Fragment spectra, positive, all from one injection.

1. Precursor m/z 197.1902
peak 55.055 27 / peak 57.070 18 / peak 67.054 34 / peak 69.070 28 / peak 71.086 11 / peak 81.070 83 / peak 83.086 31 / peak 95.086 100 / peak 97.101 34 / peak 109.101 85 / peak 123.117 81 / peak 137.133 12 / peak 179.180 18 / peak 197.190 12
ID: Ion formula C13H25O+; adduct and structure open. tR 3.0 min.
Assigned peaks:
  197.190 precursor
  179.180 C13H23+ (H2O lost)
  137.133 C10H17+ (C3H8O lost)
  123.117 C9H15+ (C4H10O lost)
  109.101 C8H13+ (C5H12O lost)
  97.101 C7H13+ (C6H12O lost)
  95.086 C7H11+ (C6H14O lost)
  83.086 C6H11+ (C7H14O lost)
  81.070 C6H9+ (C7H16O lost)
  71.086 C5H11+ (C8H14O lost)
  69.070 C5H9+ (C8H16O lost)
  67.054 C5H7+ (C8H18O lost)
  57.070 C4H9+ (C9H16O lost)
  55.055 C4H7+ (C9H18O lost)

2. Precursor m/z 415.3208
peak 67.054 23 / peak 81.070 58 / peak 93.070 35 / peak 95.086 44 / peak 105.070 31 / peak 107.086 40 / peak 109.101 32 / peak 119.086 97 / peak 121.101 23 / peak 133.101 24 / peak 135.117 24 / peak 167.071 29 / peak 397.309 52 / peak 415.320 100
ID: Ion formula C27H43O3+; adduct and structure open. tR 3.0 min.
Assigned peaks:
  415.320 precursor
  167.071 C9H11O3+
  135.117 C10H15+
  133.101 C10H13+
  121.101 C9H13+
  119.086 C9H11+
  109.101 C8H13+
  107.086 C8H11+
  105.070 C8H9+
  95.086 C7H11+
  93.070 C7H9+
  81.070 C6H9+
  67.054 C5H7+

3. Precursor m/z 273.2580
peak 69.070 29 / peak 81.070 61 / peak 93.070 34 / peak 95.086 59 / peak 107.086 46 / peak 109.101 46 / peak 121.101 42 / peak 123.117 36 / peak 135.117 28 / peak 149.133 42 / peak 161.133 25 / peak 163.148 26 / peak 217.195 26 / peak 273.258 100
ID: Ion formula C20H33+; adduct and structure open. tR 3.3 min.
Assigned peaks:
  273.258 precursor
  217.195 C16H25+ (C4H8 lost)
  163.148 C12H19+ (C8H14 lost)
  161.133 C12H17+ (C8H16 lost)
  149.133 C11H17+ (C9H16 lost)
  135.117 C10H15+ (C10H18 lost)
  123.117 C9H15+ (C11H18 lost)
  121.101 C9H13+ (C11H20 lost)
  109.101 C8H13+ (C12H20 lost)
  107.086 C8H11+ (C12H22 lost)
  95.086 C7H11+ (C13H22 lost)
  93.070 C7H9+ (C13H24 lost)
  81.070 C6H9+ (C14H24 lost)
  69.070 C5H9+

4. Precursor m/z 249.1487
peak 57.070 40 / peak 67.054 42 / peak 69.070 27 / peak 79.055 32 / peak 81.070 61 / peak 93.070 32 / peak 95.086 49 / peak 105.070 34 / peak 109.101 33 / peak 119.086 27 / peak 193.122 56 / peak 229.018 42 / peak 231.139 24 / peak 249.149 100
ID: Ion formula C15H21O3+; adduct and structure open. tR 6.9 min.
Assigned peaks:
  249.149 precursor
  193.122 C12H17O2+ (C3H4O lost)
  119.086 C9H11+ (C6H10O3 lost)
  109.101 C8H13+ (C7H8O3 lost)
  105.070 C8H9+ (C7H12O3 lost)
  95.086 C7H11+ (C8H10O3 lost)
  93.070 C7H9+ (C8H12O3 lost)
  81.070 C6H9+ (C9H12O3 lost)
  79.055 C6H7+ (C9H14O3 lost)
  69.070 C5H9+ (C10H12O3 lost)
  67.054 C5H7+ (C10H14O3 lost)
  57.070 C4H9+ (C11H12O3 lost)

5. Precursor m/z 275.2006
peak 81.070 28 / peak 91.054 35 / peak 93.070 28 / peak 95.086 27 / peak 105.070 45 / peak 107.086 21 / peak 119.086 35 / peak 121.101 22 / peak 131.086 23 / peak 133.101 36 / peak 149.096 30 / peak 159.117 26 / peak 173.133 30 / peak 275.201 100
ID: Ion formula C18H27O2+; adduct and structure open. Class: Fatty Acyls. tR 2.8 min.
Assigned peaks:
  275.201 precursor
  173.133 C13H17+ (C5H10O2 lost)
  159.117 C12H15+ (C6H12O2 lost)
  149.096 C10H13O+ (C8H14O lost)
  133.101 C10H13+ (C8H14O2 lost)
  131.086 C10H11+ (C8H16O2 lost)
  121.101 C9H13+ (C9H14O2 lost)
  119.086 C9H11+ (C9H16O2 lost)
  107.086 C8H11+ (C10H16O2 lost)
  105.070 C8H9+ (C10H18O2 lost)
  95.086 C7H11+ (C11H16O2 lost)
  93.070 C7H9+ (C11H18O2 lost)
  91.054 C7H7+ (C11H20O2 lost)
  81.070 C6H9+ (C12H18O2 lost)

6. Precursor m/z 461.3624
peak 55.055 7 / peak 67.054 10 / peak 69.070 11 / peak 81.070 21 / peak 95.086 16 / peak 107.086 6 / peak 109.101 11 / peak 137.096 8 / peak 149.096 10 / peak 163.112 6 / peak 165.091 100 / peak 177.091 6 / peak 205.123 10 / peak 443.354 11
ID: Ion formula C29H49O4+; adduct and structure open. Class: Prenol lipids. tR 3.1 min.
Assigned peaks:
  205.123 C13H17O2+
  177.091 C11H13O2+
  165.091 C10H13O2+
  163.112 C11H15O+
  149.096 C10H13O+
  137.096 C9H13O+
  109.101 C8H13+
  107.086 C8H11+
  95.086 C7H11+
  81.070 C6H9+
  69.070 C5H9+
  67.054 C5H7+
  55.055 C4H7+

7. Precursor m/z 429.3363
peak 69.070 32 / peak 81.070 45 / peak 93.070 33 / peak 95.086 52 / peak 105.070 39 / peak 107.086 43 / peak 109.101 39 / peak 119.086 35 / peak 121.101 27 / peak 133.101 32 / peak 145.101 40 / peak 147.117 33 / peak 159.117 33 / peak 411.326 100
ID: Formula only (level 4): C28H44O3, [M+H]+. tR 2.9 min.
Assigned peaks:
  411.326 C28H43O2+ (H2O lost)
  159.117 C12H15+
  147.117 C11H15+
  145.101 C11H13+
  133.101 C10H13+
  121.101 C9H13+
  119.086 C9H11+
  109.101 C8H13+
  107.086 C8H11+
  105.070 C8H9+
  95.086 C7H11+
  93.070 C7H9+
  81.070 C6H9+
  69.070 C5H9+

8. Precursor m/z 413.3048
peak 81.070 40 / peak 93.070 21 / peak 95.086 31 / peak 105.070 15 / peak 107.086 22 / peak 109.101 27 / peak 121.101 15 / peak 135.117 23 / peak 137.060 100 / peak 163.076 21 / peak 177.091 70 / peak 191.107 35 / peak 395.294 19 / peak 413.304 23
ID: Ion formula C27H41O3+; adduct and structure open. Class: Prenol lipids. tR 3.0 min.
Assigned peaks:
  413.304 precursor
  395.294 C27H39O2+ (H2O lost)
  191.107 C12H15O2+
  177.091 C11H13O2+
  163.076 C10H11O2+
  137.060 C8H9O2+
  135.117 C10H15+
  121.101 C9H13+
  109.101 C8H13+
  107.086 C8H11+
  105.070 C8H9+
  95.086 C7H11+
  93.070 C7H9+
  81.070 C6H9+

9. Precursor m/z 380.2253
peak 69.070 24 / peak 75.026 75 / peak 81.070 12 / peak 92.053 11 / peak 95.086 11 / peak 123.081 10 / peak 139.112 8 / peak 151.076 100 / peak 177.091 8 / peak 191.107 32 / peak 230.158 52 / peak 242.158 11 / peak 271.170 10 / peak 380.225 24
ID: C21H34NO3S+; most likely C21H33NO3S as [M+H]+. No structure assigned. Class: Benzopyrans. tR 2.8 min.
Candidates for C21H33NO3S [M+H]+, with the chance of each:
  0.21 CSCCNC(=O)C(C)CCCC1(C)CCc2cc(O)c(C)c(C)c2O1 (in silico)
  0.79 not listed
Assigned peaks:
  380.225 precursor
  271.170 C18H23O2+ (C3H11NOS lost)
  242.158 C13H24NOS+ (C8H10O2 lost)
  230.158 C12H24NOS+ (C9H10O2 lost)
  191.107 C12H15O2+ (C9H19NOS lost)
  177.091 C11H13O2+
  151.076 C9H11O2+
  139.112 C9H15O+
  123.081 C8H11O+
  95.086 C7H11+
  92.053 C3H10NS+
  81.070 C6H9+
  75.026 C3H7S+
  69.070 C5H9+

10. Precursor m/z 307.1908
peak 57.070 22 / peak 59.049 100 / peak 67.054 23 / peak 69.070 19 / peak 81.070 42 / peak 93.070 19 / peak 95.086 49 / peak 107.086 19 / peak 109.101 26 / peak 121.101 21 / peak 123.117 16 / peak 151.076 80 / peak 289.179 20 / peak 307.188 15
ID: Ion formula C18H27O4+; adduct and structure open. tR 2.8 min.
Assigned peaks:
  307.188 precursor
  289.179 C18H25O3+ (H2O lost)
  151.076 C9H11O2+ (C9H16O2 lost)
  123.117 C9H15+ (C9H12O4 lost)
  121.101 C9H13+ (C9H14O4 lost)
  109.101 C8H13+ (C10H14O4 lost)
  107.086 C8H11+
  95.086 C7H11+
  93.070 C7H9+
  81.070 C6H9+
  69.070 C5H9+
  67.054 C5H7+
  59.049 C3H7O+
  57.070 C4H9+

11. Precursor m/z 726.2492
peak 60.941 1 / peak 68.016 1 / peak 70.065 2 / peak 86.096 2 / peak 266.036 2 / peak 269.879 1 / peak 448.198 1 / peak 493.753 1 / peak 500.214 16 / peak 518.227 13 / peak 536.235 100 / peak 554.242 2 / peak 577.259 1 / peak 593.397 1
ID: No annotation. tR 6.1 min.

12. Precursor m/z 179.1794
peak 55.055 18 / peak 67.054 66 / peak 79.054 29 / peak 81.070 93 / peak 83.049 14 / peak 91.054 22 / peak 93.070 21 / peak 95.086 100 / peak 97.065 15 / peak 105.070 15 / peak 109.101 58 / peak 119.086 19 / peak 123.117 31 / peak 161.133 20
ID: Ion formula C13H23+; adduct and structure open. tR 3.0 min.
Assigned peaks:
  123.117 C9H15+ (C4H8 lost)
  109.101 C8H13+ (C5H10 lost)
  95.086 C7H11+ (C6H12 lost)
  93.070 C7H9+ (C6H14 lost)
  81.070 C6H9+ (C7H14 lost)
  79.054 C6H7+ (C7H16 lost)
  67.054 C5H7+ (C8H16 lost)
  55.055 C4H7+ (C9H16 lost)

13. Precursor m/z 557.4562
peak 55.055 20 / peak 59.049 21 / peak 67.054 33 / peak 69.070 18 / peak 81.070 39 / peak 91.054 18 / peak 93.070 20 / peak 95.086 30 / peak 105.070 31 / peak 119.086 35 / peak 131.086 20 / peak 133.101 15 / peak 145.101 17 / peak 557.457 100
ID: Ion formula C36H61O4+; adduct and structure open. Class: Fatty Acyls. tR 3.0 min.
Assigned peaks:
  557.457 precursor
  145.101 C11H13+
  133.101 C10H13+
  131.086 C10H11+
  119.086 C9H11+
  105.070 C8H9+
  95.086 C7H11+
  93.070 C7H9+
  91.054 C7H7+
  81.070 C6H9+
  69.070 C5H9+
  67.054 C5H7+
  59.049 C3H7O+
  55.055 C4H7+

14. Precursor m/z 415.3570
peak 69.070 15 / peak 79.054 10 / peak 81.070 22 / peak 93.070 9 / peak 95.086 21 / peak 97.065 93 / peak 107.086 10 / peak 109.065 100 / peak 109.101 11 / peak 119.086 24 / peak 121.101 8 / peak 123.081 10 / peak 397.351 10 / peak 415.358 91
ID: C28H47O2+; most likely C28H46O2 as [M+H]+. No structure assigned. Class: Steroids and steroid derivatives. tR 3.3 min.
Candidates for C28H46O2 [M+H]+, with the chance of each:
  0.07 CC(C)C(C)C(O)CC(C)C1CCC2C3CC=C4CC(=O)CCC4(C)C3CCC12C (in silico)
  0.07 22-hydroxycampest-4-en-3-one, CC(C)C(C)CC(O)C(C)C1CCC2C3CCC4=CC(=O)CCC4(C)C3CCC12C
  0.05 CCCCCCCCC1CC2=CC(=O)CCC2(C)C2CCC3(C)C(CCC3(C)O)C12
  0.81 not listed
Assigned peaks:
  415.358 precursor
  123.081 C8H11O+
  121.101 C9H13+
  119.086 C9H11+
  109.101 C8H13+
  109.065 C7H9O+
  107.086 C8H11+
  97.065 C6H9O+
  95.086 C7H11+
  93.070 C7H9+
  81.070 C6H9+
  79.054 C6H7+
  69.070 C5H9+

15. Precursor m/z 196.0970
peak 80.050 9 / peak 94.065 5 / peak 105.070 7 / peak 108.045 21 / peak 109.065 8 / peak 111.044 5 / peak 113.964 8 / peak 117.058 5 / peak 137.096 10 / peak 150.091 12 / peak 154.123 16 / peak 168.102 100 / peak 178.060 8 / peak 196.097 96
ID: C10H14NO3+; most likely C10H13NO3 as [M+H]+. No structure assigned. Class: Pyridines and derivatives. tR 3.4 min.
Assigned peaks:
  196.097 precursor
  168.102 C9H14NO2+ (CO lost)
  150.091 C9H12NO+ (CH2O2 lost)
  137.096 C9H13O+ (CHNO2 lost)
  111.044 C6H7O2+ (C4H7NO lost)
  109.065 C7H9O+ (C3H5NO2 lost)
  108.045 C6H6NO+ (C4H8O2 lost)
  105.070 C8H9+ (C2H5NO3 lost)
  94.065 C6H8N+ (C4H6O3 lost)
  80.050 C5H6N+ (C5H8O3 lost)

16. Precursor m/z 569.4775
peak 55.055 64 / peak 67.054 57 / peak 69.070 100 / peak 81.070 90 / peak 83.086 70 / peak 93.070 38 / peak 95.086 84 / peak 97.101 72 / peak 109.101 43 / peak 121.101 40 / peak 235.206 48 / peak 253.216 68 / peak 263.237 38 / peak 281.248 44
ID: Best ion formula, uncertain: C34H65O6+. tR 3.3 min.
Assigned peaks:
  281.248 C18H33O2+
  263.237 C18H31O+
  253.216 C16H29O2+
  235.206 C16H27O+
  121.101 C9H13+
  109.101 C8H13+
  97.101 C7H13+
  95.086 C7H11+
  93.070 C7H9+
  83.086 C6H11+
  81.070 C6H9+
  69.070 C5H9+
  67.054 C5H7+
  55.055 C4H7+

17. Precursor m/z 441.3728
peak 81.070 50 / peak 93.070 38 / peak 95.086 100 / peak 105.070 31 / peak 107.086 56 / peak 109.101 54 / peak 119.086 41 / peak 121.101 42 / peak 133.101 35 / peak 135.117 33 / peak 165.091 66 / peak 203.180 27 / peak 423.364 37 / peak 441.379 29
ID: C30H49O2+; most likely C30H48O2 as [M+H]+. No structure assigned. Class: Prenol lipids. tR 3.1 min.
Candidates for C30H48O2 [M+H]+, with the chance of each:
  0.08 allobetulone, CC1(C)CCC23CCC4(C)C(CCC5C6(C)CCC(=O)C(C)(C)C6CCC54C)C2C1OC3
  0.06 Canophyllal, CC1C(=O)CCC2C1(C)CCC1C2(C)CCC2(C)C3CC(C)(C)CCC3(C=O)CCC12C
  0.86 not listed
Assigned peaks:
  203.180 C15H23+
  165.091 C10H13O2+
  135.117 C10H15+
  133.101 C10H13+
  121.101 C9H13+
  119.086 C9H11+
  109.101 C8H13+
  107.086 C8H11+
  105.070 C8H9+
  95.086 C7H11+
  93.070 C7H9+
  81.070 C6H9+

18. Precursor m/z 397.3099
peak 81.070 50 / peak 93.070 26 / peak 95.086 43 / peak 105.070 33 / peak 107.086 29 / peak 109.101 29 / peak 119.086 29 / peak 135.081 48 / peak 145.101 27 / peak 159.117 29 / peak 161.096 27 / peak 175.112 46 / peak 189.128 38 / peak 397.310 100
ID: Ion formula C27H41O2+; adduct and structure open. tR 2.9 min.
Assigned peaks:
  397.310 precursor
  189.128 C13H17O+
  175.112 C12H15O+
  161.096 C11H13O+
  159.117 C12H15+
  145.101 C11H13+
  135.081 C9H11O+
  119.086 C9H11+
  109.101 C8H13+
  107.086 C8H11+
  105.070 C8H9+
  95.086 C7H11+
  93.070 C7H9+
  81.070 C6H9+

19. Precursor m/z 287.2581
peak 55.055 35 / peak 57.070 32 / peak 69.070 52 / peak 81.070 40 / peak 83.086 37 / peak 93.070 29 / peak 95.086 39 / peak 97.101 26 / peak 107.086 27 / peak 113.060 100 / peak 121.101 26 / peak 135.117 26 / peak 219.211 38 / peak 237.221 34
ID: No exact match. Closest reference: Methyl 12-hydroxyoctadecanoate, CCCCCCC(O)CCCCCCCCCCC(=O)OC ([M+H]+ 315.2894), shifted by -28.0313 (-C2H4). 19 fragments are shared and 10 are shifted. Likely C17H34O3, observed as [M+H]+. The formula is firmer than the structure. tR 3.2 min.
Assigned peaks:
  237.221 C16H29O+ (CH6O2 lost)
  219.211 C16H27+ (CH8O3 lost)
  135.117 C10H15+ (C7H20O3 lost)
  121.101 C9H13+ (C8H22O3 lost)
  107.086 C8H11+ (C9H24O3 lost)
  97.101 C7H13+ (C10H22O3 lost)
  95.086 C7H11+ (C10H24O3 lost)
  93.070 C7H9+ (C10H26O3 lost)
  83.086 C6H11+
  81.070 C6H9+
  69.070 C5H9+
  57.070 C4H9+
  55.055 C4H7+

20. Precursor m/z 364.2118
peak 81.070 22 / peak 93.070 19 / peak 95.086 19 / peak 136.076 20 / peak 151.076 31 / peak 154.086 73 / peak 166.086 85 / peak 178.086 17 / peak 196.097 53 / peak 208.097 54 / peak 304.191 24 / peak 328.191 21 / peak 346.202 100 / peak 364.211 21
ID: C20H30NO5+; most likely C20H29NO5 as [M+H]+. No structure assigned. tR 2.7 min.
Assigned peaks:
  364.211 precursor
  346.202 C20H28NO4+ (H2O lost)
  328.191 C20H26NO3+ (2 H2O lost)
  304.191 C18H26NO3+ (C2H4O2 lost)
  208.097 C11H14NO3+ (C9H16O2 lost)
  196.097 C10H14NO3+ (C10H16O2 lost)
  178.086 C10H12NO2+ (C10H18O3 lost)
  166.086 C9H12NO2+ (C11H18O3 lost)
  154.086 C8H12NO2+
  151.076 C9H11O2+
  136.076 C8H10NO+
  95.086 C7H11+
  93.070 C7H9+
  81.070 C6H9+

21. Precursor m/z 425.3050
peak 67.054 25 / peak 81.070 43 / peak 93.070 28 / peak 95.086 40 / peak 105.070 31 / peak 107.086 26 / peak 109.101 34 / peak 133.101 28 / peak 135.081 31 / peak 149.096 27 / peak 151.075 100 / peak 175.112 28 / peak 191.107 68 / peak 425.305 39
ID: Ion formula C28H41O3+; adduct and structure open. tR 2.9 min.
Assigned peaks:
  425.305 precursor
  191.107 C12H15O2+
  175.112 C12H15O+
  151.075 C9H11O2+
  149.096 C10H13O+
  135.081 C9H11O+
  133.101 C10H13+
  109.101 C8H13+
  107.086 C8H11+
  105.070 C8H9+
  95.086 C7H11+
  93.070 C7H9+
  81.070 C6H9+
  67.054 C5H7+

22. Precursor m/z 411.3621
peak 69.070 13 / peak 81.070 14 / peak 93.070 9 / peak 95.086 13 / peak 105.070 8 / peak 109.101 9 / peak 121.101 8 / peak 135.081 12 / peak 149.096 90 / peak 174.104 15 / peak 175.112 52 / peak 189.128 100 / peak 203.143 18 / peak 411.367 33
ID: Ion formula C29H47O+; adduct and structure open. Class: Prenol lipids. tR 3.0 min.
Assigned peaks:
  411.367 precursor
  203.143 C14H19O+
  189.128 C13H17O+
  175.112 C12H15O+
  174.104 C12H14O+•
  149.096 C10H13O+
  135.081 C9H11O+
  121.101 C9H13+
  109.101 C8H13+
  105.070 C8H9+
  95.086 C7H11+
  93.070 C7H9+
  81.070 C6H9+
  69.070 C5H9+

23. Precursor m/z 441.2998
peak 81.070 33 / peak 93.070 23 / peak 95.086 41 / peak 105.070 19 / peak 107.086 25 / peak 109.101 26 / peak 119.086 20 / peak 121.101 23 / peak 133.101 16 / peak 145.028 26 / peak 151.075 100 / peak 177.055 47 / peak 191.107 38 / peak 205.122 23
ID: Best ion formula, uncertain: C28H41O4+. tR 3.2 min.
Assigned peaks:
  205.122 C13H17O2+
  191.107 C12H15O2+
  177.055 C10H9O3+
  151.075 C9H11O2+
  145.028 C9H5O2+
  133.101 C10H13+
  121.101 C9H13+
  119.086 C9H11+
  109.101 C8H13+
  107.086 C8H11+
  105.070 C8H9+
  95.086 C7H11+
  93.070 C7H9+
  81.070 C6H9+

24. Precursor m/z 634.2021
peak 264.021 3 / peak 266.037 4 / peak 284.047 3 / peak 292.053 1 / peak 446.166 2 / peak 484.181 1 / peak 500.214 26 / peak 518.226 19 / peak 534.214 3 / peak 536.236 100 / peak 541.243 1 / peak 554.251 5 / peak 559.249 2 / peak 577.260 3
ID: Not annotated. tR 5.9 min.

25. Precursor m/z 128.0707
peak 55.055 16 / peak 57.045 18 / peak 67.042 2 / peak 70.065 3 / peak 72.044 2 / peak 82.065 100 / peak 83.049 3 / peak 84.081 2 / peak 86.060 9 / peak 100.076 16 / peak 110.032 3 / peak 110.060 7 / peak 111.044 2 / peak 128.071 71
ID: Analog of N-Methylvaline (CNC(C(=O)O)C(C)C); mass difference -4.0313, -H4. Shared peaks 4, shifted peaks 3. Likely C6H9NO2, observed as [M+H]+. The scaffold is a hypothesis. tR 6.6 min.
Assigned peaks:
  128.071 precursor
  82.065 C5H8N+ (CH2O2 lost)
  70.065 C4H8N+ (C2H2O2 lost)
  55.055 C4H7+ (C2H3NO2 lost)

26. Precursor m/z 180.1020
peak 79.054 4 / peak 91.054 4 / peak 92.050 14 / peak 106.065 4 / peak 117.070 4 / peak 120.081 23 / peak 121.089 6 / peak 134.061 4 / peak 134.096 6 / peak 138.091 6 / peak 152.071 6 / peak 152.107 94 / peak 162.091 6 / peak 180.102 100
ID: Formula C10H13NO2, ion [M+H]+. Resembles fusaric acid (CCCCc1ccc(C(=O)O)nc1) but not peak for peak; possibly an isomer. Belongs to Pyridines and derivatives. tR 3.4 min.
Assigned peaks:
  180.102 precursor
  152.107 C9H14NO+ (CO lost)
  134.096 C9H12N+ (CH2O2 lost)
  117.070 C9H9+ (CH5NO2 lost)
  106.065 C7H8N+ (C3H6O2 lost)
  92.050 C6H6N+ (C4H8O2 lost)
  91.054 C7H7+ (C3H7NO2 lost)
  79.054 C6H7+ (C4H7NO2 lost)

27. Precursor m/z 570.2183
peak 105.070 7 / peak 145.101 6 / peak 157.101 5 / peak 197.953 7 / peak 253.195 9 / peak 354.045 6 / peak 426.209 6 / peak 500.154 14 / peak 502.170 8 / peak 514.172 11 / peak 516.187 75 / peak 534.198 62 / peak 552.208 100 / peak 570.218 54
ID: Level 4: C26H36NO13+. tR 6.2 min.
Assigned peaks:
  570.218 precursor
  552.208 C26H34NO12+ (H2O lost)
  534.198 C26H32NO11+ (2 H2O lost)
  516.187 C26H30NO10+ (3 H2O lost)
  502.170 C25H28NO10+ (CH8O3 lost)
  500.154 C25H26NO10+ (CH10O3 lost)
  354.045 C14H12NO10+
  253.195 C19H25+
  197.953 C2NO10+
  157.101 C12H13+
  145.101 C11H13+
  105.070 C8H9+

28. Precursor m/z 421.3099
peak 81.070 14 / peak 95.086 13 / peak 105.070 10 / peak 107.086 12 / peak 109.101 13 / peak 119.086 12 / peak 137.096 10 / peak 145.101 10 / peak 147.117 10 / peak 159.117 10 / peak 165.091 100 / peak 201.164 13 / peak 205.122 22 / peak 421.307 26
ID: Best ion formula, uncertain: C29H41O2+. tR 3.2 min.
Assigned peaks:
  421.307 precursor
  205.122 C13H17O2+
  201.164 C15H21+
  165.091 C10H13O2+
  159.117 C12H15+
  147.117 C11H15+
  145.101 C11H13+
  137.096 C9H13O+
  119.086 C9H11+
  109.101 C8H13+
  107.086 C8H11+
  105.070 C8H9+
  95.086 C7H11+
  81.070 C6H9+

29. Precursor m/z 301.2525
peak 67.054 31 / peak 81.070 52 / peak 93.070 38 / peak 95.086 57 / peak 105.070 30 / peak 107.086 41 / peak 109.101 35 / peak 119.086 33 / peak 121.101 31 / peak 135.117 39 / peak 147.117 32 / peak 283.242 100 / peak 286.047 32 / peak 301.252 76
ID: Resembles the [M+H-H2O]+ spectrum of FA 20:3 (m/z 289.2526); the precursor differs by +C. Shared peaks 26, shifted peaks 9. Ion formula C21H33O+. The link is tentative. tR 3.1 min.
Assigned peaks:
  301.252 precursor
  283.242 C21H31+ (H2O lost)
  147.117 C11H15+ (C10H18O lost)
  135.117 C10H15+ (C11H18O lost)
  121.101 C9H13+ (C12H20O lost)
  119.086 C9H11+ (C12H22O lost)
  109.101 C8H13+ (C13H20O lost)
  107.086 C8H11+ (C13H22O lost)
  105.070 C8H9+ (C13H24O lost)
  95.086 C7H11+
  93.070 C7H9+
  81.070 C6H9+
  67.054 C5H7+

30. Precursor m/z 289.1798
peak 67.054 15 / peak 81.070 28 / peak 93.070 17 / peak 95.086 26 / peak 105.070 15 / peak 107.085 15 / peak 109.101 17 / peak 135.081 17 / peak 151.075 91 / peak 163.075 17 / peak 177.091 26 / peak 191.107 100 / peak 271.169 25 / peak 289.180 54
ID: Ion formula C18H25O3+; adduct and structure open. tR 2.8 min.
Assigned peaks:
  289.180 precursor
  271.169 C18H23O2+ (H2O lost)
  191.107 C12H15O2+ (C6H10O lost)
  177.091 C11H13O2+ (C7H12O lost)
  163.075 C10H11O2+ (C8H14O lost)
  151.075 C9H11O2+ (C9H14O lost)
  135.081 C9H11O+ (C9H14O2 lost)
  109.101 C8H13+ (C10H12O3 lost)
  107.085 C8H11+ (C10H14O3 lost)
  105.070 C8H9+ (C10H16O3 lost)
  95.086 C7H11+ (C11H14O3 lost)
  93.070 C7H9+ (C11H16O3 lost)
  81.070 C6H9+
  67.054 C5H7+

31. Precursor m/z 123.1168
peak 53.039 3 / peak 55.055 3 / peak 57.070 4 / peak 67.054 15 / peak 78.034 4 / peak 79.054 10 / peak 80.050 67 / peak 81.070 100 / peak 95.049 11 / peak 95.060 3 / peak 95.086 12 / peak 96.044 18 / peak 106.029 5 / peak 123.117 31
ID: Ion formula C9H15+; adduct and structure open. tR 3.0 min.
Assigned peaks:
  123.117 precursor
  95.086 C7H11+ (C2H4 lost)
  81.070 C6H9+ (C3H6 lost)
  79.054 C6H7+ (C3H8 lost)
  67.054 C5H7+ (C4H8 lost)

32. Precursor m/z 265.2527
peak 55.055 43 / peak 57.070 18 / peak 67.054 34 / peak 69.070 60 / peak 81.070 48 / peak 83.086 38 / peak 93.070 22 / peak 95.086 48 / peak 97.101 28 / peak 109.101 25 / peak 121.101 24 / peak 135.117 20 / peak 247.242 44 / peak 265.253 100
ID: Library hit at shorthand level: FA 18:1 | C18H34O2 | [M+H-H2O]+. The chain is known only by its carbons and double bonds. (fatty acid). tR 3.1 min.
Assigned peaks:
  265.253 precursor
  247.242 C18H31+ (H2O lost)
  135.117 C10H15+ (C8H18O lost)
  121.101 C9H13+ (C9H20O lost)
  109.101 C8H13+ (C10H20O lost)
  97.101 C7H13+ (C11H20O lost)
  95.086 C7H11+ (C11H22O lost)
  93.070 C7H9+ (C11H24O lost)
  83.086 C6H11+ (C12H22O lost)
  81.070 C6H9+ (C12H24O lost)
  69.070 C5H9+ (C13H24O lost)
  67.054 C5H7+ (C13H26O lost)
  57.070 C4H9+
  55.055 C4H7+

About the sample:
Source: Mus musculus
Mass spectrometer: Q Exactive
Treatment: Trypanosoma cruzi infection
Material: colon contents
Method: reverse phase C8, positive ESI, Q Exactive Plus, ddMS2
Time: 12 days post infection
Study: Mice GIMap Large-Intestine Positive
MassIVE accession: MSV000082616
